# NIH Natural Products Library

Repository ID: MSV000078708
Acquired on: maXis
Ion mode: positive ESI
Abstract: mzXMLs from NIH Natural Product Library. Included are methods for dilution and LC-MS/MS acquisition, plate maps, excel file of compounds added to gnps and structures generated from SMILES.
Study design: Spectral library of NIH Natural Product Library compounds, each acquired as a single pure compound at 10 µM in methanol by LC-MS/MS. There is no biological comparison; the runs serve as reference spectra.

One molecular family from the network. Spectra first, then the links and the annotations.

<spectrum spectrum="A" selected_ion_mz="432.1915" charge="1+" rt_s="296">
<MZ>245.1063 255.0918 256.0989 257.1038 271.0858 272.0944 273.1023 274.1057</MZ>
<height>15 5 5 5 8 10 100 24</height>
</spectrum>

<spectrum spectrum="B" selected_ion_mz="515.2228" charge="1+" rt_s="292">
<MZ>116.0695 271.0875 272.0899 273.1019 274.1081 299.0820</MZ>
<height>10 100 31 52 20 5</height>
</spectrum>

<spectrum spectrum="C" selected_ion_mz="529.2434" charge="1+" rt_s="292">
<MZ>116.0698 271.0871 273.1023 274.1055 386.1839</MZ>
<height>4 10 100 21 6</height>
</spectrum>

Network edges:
B to C: +14.0206, +CH2
A to C: +97.0519, +C5H7NO

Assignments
B: [M+H]+ of C29H30N4O5: CC(C)C(NC(=O)C1Cc2c([nH]c3ccccc23)C2c3ccccc3C(=O)N12)C(=O)N1CCCC1C(=O)O, or an isomer much like it. Likely class: Carboxylic acids and derivatives.
C: Level 2: C30H32N4O5 | [M+H]+ | C1c2c([nH]c3ccccc23)C2c3ccccc3C(=O)N2C1C(=O)NC(CC(C)C)C(=O)N1CCCC1C(=O)O Alternative with the same formula: CCC(C)C(NC(=O)C1Cc2c([nH]c3ccccc23)C2c3ccccc3C(=O)N12)C(=O)N1CCCC1C(=O)O.
A: Fragments: 273.1023 C18H13N2O+, 245.1063 C17H13N2+. C25H26N3O4+; most likely C25H25N3O4 as [M+H]+. No structure assigned. Likely class: Carboxylic acids and derivatives.
